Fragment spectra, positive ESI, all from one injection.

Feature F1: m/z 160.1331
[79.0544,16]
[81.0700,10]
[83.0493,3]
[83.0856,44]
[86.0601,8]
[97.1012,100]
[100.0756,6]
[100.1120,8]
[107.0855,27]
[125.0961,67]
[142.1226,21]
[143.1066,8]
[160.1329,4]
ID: The ion is C8H18NO2+. Estimated probability 1.00. RT 3.2 min.
Assigned peaks: 79.0544 C6H7+ (C2H11NO2 lost); 81.0700 C6H9+ (C2H9NO2 lost); 83.0856 C6H11+ (C2H7NO2 lost); 86.0601 C4H8NO+ (C4H10O lost); 97.1012 C7H13+ (CH5NO2 lost); 100.0756 C5H10NO+ (C3H8O lost); 100.1120 C6H14N+ (C2H4O2 lost); 107.0855 C8H11+ (2 H2O + NH3 lost); 125.0961 C8H13O+ (H2O + NH3 lost); 142.1226 C8H16NO+ (H2O lost); 143.1066 C8H15O2+ (NH3 lost); 160.1329 precursor

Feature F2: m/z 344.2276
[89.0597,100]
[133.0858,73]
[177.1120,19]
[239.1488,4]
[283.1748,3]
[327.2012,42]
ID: Best structure, with high confidence: heptaethylene glycol, OCCOCCOCCOCCOCCOCCOCCO (C14H30O8, [M+NH4]+). Class: Organooxygen compounds. Estimated probability 0.96. RT 3.3 min.
Candidates for C14H30O8 [M+NH4]+, with the chance of each: heptaethylene glycol, OCCOCCOCCOCCOCCOCCOCCO, p=0.96; none of these, p=0.04
Assigned peaks: 89.0597 C4H9O2+ from *CCOCCO; 133.0858 C6H13O3+ from *CCOCCOCCO; 177.1120 C8H17O4+ from *CCOCCOCCOCCO; 239.1488 C10H23O6+ from *OCCOCCOCCOCCOCCO; 327.2012 C14H31O8+ (NH3 lost)

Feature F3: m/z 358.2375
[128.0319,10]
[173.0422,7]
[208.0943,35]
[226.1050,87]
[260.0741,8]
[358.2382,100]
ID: Unassigned. RT 3.8 min.

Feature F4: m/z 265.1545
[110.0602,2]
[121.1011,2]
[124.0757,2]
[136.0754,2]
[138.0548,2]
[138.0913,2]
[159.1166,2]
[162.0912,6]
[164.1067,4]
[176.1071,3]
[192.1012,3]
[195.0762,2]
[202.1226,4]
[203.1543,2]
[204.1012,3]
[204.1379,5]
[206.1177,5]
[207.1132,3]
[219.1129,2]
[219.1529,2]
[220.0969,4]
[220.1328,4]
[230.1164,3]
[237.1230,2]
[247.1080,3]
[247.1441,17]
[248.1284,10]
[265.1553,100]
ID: The ion is C14H21N2O3+. Estimated probability 0.99. RT 3.2 min.
Assigned peaks: 110.0602 C6H8NO+; 121.1011 C9H13+; 124.0757 C7H10NO+; 136.0754 C8H10NO+; 138.0548 C7H8NO2+; 138.0913 C8H12NO+; 159.1166 C12H15+; 162.0912 C10H12NO+; 164.1067 C10H14NO+; 176.1071 C11H14NO+ (C3H7NO2 lost); 192.1012 C11H14NO2+ (C3H7NO lost); 195.0762 C9H11N2O3+ (C5H10 lost); 202.1226 C13H16NO+ (CH5NO2 lost); 203.1543 C13H19N2+ (CH2O3 lost); 204.1012 C12H14NO2+ (C2H7NO lost); 204.1379 C13H18NO+ (CH3NO2 lost); 206.1177 C12H16NO2+ (C2H5NO lost); 207.1132 C11H15N2O2+ (C3H6O lost); 219.1129 C12H15N2O2+ (C2H6O lost); 220.0969 C12H14NO3+ (C2H7N lost); 220.1328 C13H18NO2+ (CH3NO lost); 237.1230 C12H17N2O3+ (C2H4 lost); 247.1441 C14H19N2O2+ (H2O lost); 248.1284 C14H18NO3+ (NH3 lost); 265.1553 precursor

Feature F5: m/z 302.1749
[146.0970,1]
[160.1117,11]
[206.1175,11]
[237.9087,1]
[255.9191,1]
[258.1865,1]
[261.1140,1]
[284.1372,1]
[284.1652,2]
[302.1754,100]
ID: Ion C18H24NO3+, likely [M+H]+ of C18H23NO3; structure open. Class: Piperidines. Estimated probability 0.95. RT 3.6 min.
Assigned peaks: 146.0970 C10H12N+; 160.1117 C11H14N+; 206.1175 C12H16NO2+ (C6H8O lost); 284.1652 C18H22NO2+ (H2O lost); 302.1754 precursor

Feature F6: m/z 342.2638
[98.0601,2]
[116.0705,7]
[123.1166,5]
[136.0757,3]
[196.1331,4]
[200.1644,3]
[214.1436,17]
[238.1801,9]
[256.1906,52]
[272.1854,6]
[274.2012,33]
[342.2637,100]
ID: Best ion formula, uncertain: C19H36NO4+. Estimated probability 0.82. RT 3.8 min.
Assigned peaks: 116.0705 C5H10NO2+; 123.1166 C9H15+; 136.0757 C8H10NO+; 196.1331 C11H18NO2+; 200.1644 C11H22NO2+; 214.1436 C11H20NO3+; 238.1801 C14H24NO2+; 256.1906 C14H26NO3+ (C5H10O lost); 272.1854 C14H26NO4+ (C5H10 lost); 274.2012 C14H28NO4+ (C5H8 lost); 342.2637 precursor

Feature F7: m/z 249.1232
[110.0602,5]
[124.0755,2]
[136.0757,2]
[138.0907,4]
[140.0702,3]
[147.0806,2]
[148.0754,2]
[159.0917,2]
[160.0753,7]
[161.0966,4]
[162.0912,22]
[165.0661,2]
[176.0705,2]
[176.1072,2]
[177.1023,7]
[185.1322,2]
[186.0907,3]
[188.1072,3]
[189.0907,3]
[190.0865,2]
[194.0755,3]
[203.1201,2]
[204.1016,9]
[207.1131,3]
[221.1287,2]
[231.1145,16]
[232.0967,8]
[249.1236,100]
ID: The ion is C13H17N2O3+. Estimated probability 0.99. RT 3.3 min.
Assigned peaks: 110.0602 C6H8NO+; 124.0755 C7H10NO+; 136.0757 C8H10NO+; 138.0907 C8H12NO+; 140.0702 C7H10NO2+; 147.0806 C10H11O+; 148.0754 C9H10NO+; 159.0917 C10H11N2+ (C3H6O3 lost); 160.0753 C10H10NO+ (C3H7NO2 lost); 161.0966 C11H13O+ (C2H4N2O2 lost); 162.0912 C10H12NO+ (C3H5NO2 lost); 165.0661 C8H9N2O2+ (C5H8O lost); 176.0705 C10H10NO2+ (C3H7NO lost); 176.1072 C11H14NO+ (C2H3NO2 lost); 177.1023 C10H13N2O+ (C3H4O2 lost); 186.0907 C12H12NO+ (CH5NO2 lost); 188.1072 C12H14NO+ (CH3NO2 lost); 189.0907 C12H13O2+ (CH4N2O lost); 190.0865 C11H12NO2+ (C2H5NO lost); 204.1016 C12H14NO2+ (CH3NO lost); 207.1131 C11H15N2O2+ (C2H2O lost); 221.1287 C12H17N2O2+ (CO lost); 232.0967 C13H14NO3+ (NH3 lost); 249.1236 precursor

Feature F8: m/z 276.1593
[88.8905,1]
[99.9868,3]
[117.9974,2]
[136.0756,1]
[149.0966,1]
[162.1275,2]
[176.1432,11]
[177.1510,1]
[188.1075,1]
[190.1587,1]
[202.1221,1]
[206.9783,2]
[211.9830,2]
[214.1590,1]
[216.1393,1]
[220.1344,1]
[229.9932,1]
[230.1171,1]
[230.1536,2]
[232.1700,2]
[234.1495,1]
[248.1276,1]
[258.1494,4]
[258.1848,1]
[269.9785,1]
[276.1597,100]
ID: The ion is C16H22NO3+. Estimated probability 0.98. RT 3.7 min.
Candidates for C16H21NO3 [M+H]+, with the chance of each: Annotinine, CC1CC23C4CCCN2CC2OC2C13C1CC4OC1=O, p=0.13; CCc1cc(CC)c(NC(=O)C=CC(=O)O)c(CC)c1 (in silico), p=0.05; Annotine, CC12CC34C5CCCN3CC=CC4(O)C1CC5OC2=O, p=0.05; none of these, p=0.77
Assigned peaks: 136.0756 C8H10NO+; 149.0966 C10H13O+; 162.1275 C11H16N+; 176.1432 C12H18N+; 188.1075 C12H14NO+ (C4H8O2 lost); 190.1587 C13H20N+ (C3H2O3 lost); 202.1221 C13H16NO+ (C3H6O2 lost); 214.1590 C15H20N+ (CH2O3 lost); 216.1393 C14H18NO+ (C2H4O2 lost); 230.1171 C14H16NO2+ (C2H6O lost); 230.1536 C15H20NO+ (CH2O2 lost); 232.1700 C15H22NO+ (CO2 lost); 234.1495 C14H20NO2+ (C2H2O lost); 248.1276 C14H18NO3+ (C2H4 lost); 258.1494 C16H20NO2+ (H2O lost); 276.1597 precursor

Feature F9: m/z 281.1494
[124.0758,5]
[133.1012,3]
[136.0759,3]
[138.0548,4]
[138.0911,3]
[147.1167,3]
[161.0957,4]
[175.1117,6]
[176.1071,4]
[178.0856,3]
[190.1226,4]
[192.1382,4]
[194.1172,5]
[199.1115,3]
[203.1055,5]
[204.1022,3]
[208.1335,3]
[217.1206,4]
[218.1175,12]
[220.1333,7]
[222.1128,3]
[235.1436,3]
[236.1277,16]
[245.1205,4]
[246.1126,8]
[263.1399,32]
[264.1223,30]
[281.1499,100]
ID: Best ion formula, uncertain: C14H21N2O4+. Estimated probability 0.89. RT 3.2 min.
Assigned peaks: 124.0758 C7H10NO+; 133.1012 C10H13+; 136.0759 C8H10NO+; 138.0548 C7H8NO2+; 138.0911 C8H12NO+; 147.1167 C11H15+; 161.0957 C11H13O+; 175.1117 C12H15O+; 176.1071 C11H14NO+; 178.0856 C10H12NO2+; 190.1226 C12H16NO+ (C2H5NO3 lost); 192.1382 C12H18NO+ (C2H3NO3 lost); 194.1172 C11H16NO2+ (C3H5NO2 lost); 204.1022 C12H14NO2+ (C2H7NO2 lost); 208.1335 C12H18NO2+ (C2H3NO2 lost); 218.1175 C13H16NO2+ (CH5NO2 lost); 220.1333 C13H18NO2+ (CH3NO2 lost); 222.1128 C12H16NO3+ (C2H5NO lost); 235.1436 C13H19N2O2+ (CH2O2 lost); 236.1277 C13H18NO3+ (CH3NO lost); 246.1126 C14H16NO3+ (H2O + NH3 lost); 263.1399 C14H19N2O3+ (H2O lost); 264.1223 C14H18NO4+ (NH3 lost); 281.1499 precursor

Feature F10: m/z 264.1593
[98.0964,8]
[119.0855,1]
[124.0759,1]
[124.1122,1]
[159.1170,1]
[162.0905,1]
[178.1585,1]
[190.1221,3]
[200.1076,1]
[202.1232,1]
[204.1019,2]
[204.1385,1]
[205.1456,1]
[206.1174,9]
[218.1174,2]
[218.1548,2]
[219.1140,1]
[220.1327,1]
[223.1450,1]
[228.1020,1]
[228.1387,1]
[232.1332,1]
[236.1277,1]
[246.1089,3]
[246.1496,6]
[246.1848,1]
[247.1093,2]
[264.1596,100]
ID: The ion is C15H22NO3+. Estimated probability 1.00. RT 3.4 min.
Assigned peaks: 98.0964 C6H12N+; 119.0855 C9H11+; 124.0759 C7H10NO+; 124.1122 C8H14N+; 159.1170 C12H15+; 162.0905 C10H12NO+; 178.1585 C12H20N+ (C3H2O3 lost); 190.1221 C12H16NO+ (C3H6O2 lost); 200.1076 C13H14NO+ (C2H8O2 lost); 202.1232 C13H16NO+ (C2H6O2 lost); 204.1019 C12H14NO2+ (C3H8O lost); 204.1385 C13H18NO+ (C2H4O2 lost); 205.1456 C13H19NO+•; 206.1174 C12H16NO2+ (C3H6O lost); 218.1174 C13H16NO2+ (C2H6O lost); 218.1548 C14H20NO+ (CH2O2 lost); 220.1327 C13H18NO2+ (C2H4O lost); 228.1387 C15H18NO+ (2 H2O lost); 232.1332 C14H18NO2+ (CH4O lost); 236.1277 C13H18NO3+ (C2H4 lost); 246.1496 C15H20NO2+ (H2O lost); 264.1596 precursor

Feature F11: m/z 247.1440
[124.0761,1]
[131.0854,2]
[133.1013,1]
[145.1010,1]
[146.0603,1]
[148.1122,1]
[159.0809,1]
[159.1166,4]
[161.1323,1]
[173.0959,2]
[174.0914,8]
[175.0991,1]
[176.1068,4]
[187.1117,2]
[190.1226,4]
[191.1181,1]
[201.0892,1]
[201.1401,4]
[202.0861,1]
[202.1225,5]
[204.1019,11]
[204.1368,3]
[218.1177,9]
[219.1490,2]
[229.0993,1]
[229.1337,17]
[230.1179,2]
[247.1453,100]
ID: The ion is C14H19N2O2+. Estimated probability 0.99. RT 3.3 min.
Assigned peaks: 124.0761 C7H10NO+; 131.0854 C10H11+; 133.1013 C10H13+; 145.1010 C11H13+; 146.0603 C9H8NO+; 148.1122 C10H14N+ (C4H5NO2 lost); 159.0809 C11H11O+ (C3H8N2O lost); 159.1166 C12H15+ (C2H4N2O2 lost); 161.1323 C12H17+ (C2H2N2O2 lost); 173.0959 C12H13O+ (C2H6N2O lost); 174.0914 C11H12NO+ (C3H7NO lost); 176.1068 C11H14NO+ (C3H5NO lost); 187.1117 C13H15O+ (CH4N2O lost); 190.1226 C12H16NO+ (C2H3NO lost); 191.1181 C11H15N2O+ (C3H4O lost); 202.0861 C12H12NO2+ (C2H7N lost); 202.1225 C13H16NO+ (CH3NO lost); 204.1019 C12H14NO2+ (C2H5N lost); 218.1177 C13H16NO2+ (CH3N lost); 219.1490 C13H19N2O+ (CO lost); 229.1337 C14H17N2O+ (H2O lost); 230.1179 C14H16NO2+ (NH3 lost); 247.1453 precursor

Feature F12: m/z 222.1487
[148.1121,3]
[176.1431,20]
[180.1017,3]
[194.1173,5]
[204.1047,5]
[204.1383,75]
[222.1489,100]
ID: The ion is C13H20NO2+. Estimated probability 0.99. RT 3.6 min.
Assigned peaks: 176.1431 C12H18N+ (CH2O2 lost); 180.1017 C10H14NO2+ (C3H6 lost); 194.1173 C11H16NO2+ (C2H4 lost); 204.1383 C13H18NO+ (H2O lost); 222.1489 precursor

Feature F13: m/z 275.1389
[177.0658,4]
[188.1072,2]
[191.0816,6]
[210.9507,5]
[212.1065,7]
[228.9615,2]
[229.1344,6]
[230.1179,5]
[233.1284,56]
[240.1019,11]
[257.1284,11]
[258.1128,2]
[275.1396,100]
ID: The ion is C15H19N2O3+. Estimated probability 0.99. RT 3.1 min.
Assigned peaks: 177.0658 C9H9N2O2+ (C6H10O lost); 191.0816 C10H11N2O2+ (C5H8O lost); 212.1065 C14H14NO+ (CH5NO2 lost); 229.1344 C14H17N2O+ (CH2O2 lost); 230.1179 C14H16NO2+ (CH3NO lost); 233.1284 C13H17N2O2+ (C2H2O lost); 240.1019 C15H14NO2+ (H2O + NH3 lost); 257.1284 C15H17N2O2+ (H2O lost); 275.1396 precursor

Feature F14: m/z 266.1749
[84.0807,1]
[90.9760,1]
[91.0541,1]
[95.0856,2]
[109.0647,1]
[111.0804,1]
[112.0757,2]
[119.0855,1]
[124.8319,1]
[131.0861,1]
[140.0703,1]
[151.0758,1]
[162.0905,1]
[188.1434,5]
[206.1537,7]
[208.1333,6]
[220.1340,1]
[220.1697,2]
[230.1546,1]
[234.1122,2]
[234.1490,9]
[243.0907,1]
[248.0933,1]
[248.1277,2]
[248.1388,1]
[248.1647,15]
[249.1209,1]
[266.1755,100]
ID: The ion is C15H24NO3+. Estimated probability 1.00. RT 3.7 min.
Assigned peaks: 84.0807 C5H10N+; 91.0541 C7H7+; 95.0856 C7H11+; 109.0647 C7H9O+; 111.0804 C7H11O+; 112.0757 C6H10NO+; 119.0855 C9H11+; 131.0861 C10H11+; 140.0703 C7H10NO2+; 151.0758 C9H11O2+; 162.0905 C10H12NO+; 188.1434 C13H18N+ (C2H6O3 lost); 206.1537 C13H20NO+ (C2H4O2 lost); 208.1333 C12H18NO2+ (C3H6O lost); 220.1340 C13H18NO2+ (C2H6O lost); 220.1697 C14H22NO+ (CH2O2 lost); 230.1546 C15H20NO+ (2 H2O lost); 234.1490 C14H20NO2+ (CH4O lost); 248.1647 C15H22NO2+ (H2O lost); 266.1755 precursor

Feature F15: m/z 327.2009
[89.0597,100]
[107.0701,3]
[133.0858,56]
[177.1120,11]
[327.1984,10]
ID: The ion is C14H31O8+. Class: Organooxygen compounds. Estimated probability 1.00. RT 3.3 min.
Assigned peaks: 89.0597 C4H9O2+; 133.0858 C6H13O3+; 177.1120 C8H17O4+; 327.1984 precursor

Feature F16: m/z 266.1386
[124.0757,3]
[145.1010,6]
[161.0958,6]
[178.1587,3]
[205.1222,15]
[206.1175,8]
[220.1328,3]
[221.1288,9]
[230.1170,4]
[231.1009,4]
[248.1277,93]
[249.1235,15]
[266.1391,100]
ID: The ion is C14H20NO4+. Estimated probability 1.00. RT 3.2 min.
Assigned peaks: 145.1010 C11H13+; 161.0958 C11H13O+; 205.1222 C13H17O2+ (CH3NO2 lost); 206.1175 C12H16NO2+ (C2H4O2 lost); 230.1170 C14H16NO2+ (2 H2O lost); 248.1277 C14H18NO3+ (H2O lost); 266.1391 precursor

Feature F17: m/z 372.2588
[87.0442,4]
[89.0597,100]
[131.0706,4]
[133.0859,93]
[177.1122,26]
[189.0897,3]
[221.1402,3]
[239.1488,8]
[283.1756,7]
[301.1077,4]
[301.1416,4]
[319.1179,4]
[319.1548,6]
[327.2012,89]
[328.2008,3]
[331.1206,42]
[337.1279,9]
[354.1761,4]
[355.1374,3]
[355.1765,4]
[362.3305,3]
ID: Ion C16H38NO8+, likely [M+NH4]+ of C16H34O8; structure open. Class: Organooxygen compounds. Estimated probability 0.94. RT 3.3 min.
Candidates for C16H34O8 [M+NH4]+, with the chance of each: CCOCCOCCOCCOCCOCCOCCOCCO, p=0.20; none of these, p=0.80
Assigned peaks: 89.0597 C4H9O2+; 131.0706 C6H11O3+; 133.0859 C6H13O3+; 177.1122 C8H17O4+; 239.1488 C10H23O6+; 283.1756 C12H27O7+ (C4H11NO lost); 327.2012 C14H31O8+ (C2H7N lost)

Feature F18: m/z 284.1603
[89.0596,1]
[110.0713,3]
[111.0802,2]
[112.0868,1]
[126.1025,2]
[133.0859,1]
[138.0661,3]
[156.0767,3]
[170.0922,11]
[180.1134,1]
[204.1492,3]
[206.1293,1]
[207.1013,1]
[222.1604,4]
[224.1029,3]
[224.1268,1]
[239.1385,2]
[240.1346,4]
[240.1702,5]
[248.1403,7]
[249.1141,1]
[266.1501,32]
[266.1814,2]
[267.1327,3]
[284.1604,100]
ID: Best ion formula, uncertain: C13H22N3O4+. Estimated probability 0.85. RT 3.3 min.
Assigned peaks: 89.0596 C4H9O2+; 110.0713 C5H8N3+; 111.0802 C7H11O+; 126.1025 C6H12N3+; 138.0661 C6H8N3O+; 156.0767 C6H10N3O2+; 170.0922 C7H12N3O2+; 204.1492 C12H18N3+ (CH4O4 lost); 206.1293 C11H16N3O+ (C2H6O3 lost); 222.1604 C12H20N3O+ (CH2O3 lost); 224.1029 C10H14N3O3+ (C3H8O lost); 239.1385 C12H19N2O3+ (CH3NO lost); 240.1346 C11H18N3O3+ (C2H4O lost); 240.1702 C12H22N3O2+ (CO2 lost); 248.1403 C13H18N3O2+ (2 H2O lost); 266.1501 C13H20N3O3+ (H2O lost); 284.1604 precursor

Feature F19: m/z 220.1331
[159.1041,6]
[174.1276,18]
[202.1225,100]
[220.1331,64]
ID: The ion is C13H18NO2+. Estimated probability 1.00. RT 3.5 min.
Assigned peaks: 174.1276 C12H16N+ (CH2O2 lost); 202.1225 C13H16NO+ (H2O lost); 220.1331 precursor

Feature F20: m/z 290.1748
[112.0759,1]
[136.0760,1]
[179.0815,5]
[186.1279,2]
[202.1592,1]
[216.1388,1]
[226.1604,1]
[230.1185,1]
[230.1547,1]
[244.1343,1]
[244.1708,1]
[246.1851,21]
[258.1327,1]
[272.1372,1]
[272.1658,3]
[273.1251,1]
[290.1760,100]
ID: The ion is C17H24NO3+. Estimated probability 0.98. RT 3.7 min.
Assigned peaks: 112.0759 C6H10NO+; 136.0760 C8H10NO+; 186.1279 C13H16N+; 246.1851 C16H24NO+ (CO2 lost); 290.1760 precursor

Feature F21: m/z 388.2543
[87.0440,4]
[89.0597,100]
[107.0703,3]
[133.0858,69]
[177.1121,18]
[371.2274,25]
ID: Best structure, with high confidence: Octaethylene glycol, OCCOCCOCCOCCOCCOCCOCCOCCO (C16H34O9, [M+NH4]+). Class: Organooxygen compounds. Estimated probability 0.91. RT 3.6 min.
Candidates for C16H34O9 [M+NH4]+, with the chance of each: Octaethylene glycol, OCCOCCOCCOCCOCCOCCOCCOCCO, p=0.91; none of these, p=0.09
Assigned peaks: 87.0440 C4H7O2+; 89.0597 C4H9O2+ from *CCOCCO; 133.0858 C6H13O3+ from *CCOCCOCCO; 177.1121 C8H17O4+ from *CCOCCOCCOCCO; 371.2274 C16H35O9+ (NH3 lost)

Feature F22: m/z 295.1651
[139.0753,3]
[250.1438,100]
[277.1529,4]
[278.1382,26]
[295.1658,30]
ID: The ion is C15H23N2O4+. Estimated probability 0.99. RT 3.2 min.
Assigned peaks: 250.1438 C14H20NO3+ (CH3NO lost); 278.1382 C15H20NO4+ (NH3 lost); 295.1658 precursor

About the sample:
Source given for the study: environmental samples
Instrument: Q Exactive
Preparation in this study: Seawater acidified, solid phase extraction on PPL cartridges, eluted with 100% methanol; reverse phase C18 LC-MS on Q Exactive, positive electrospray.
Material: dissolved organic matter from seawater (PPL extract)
Extract: solid phase extraction (PPL), methanol
Method: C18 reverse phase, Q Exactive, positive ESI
Study: Lab ETNP 2017 and 2018
MassIVE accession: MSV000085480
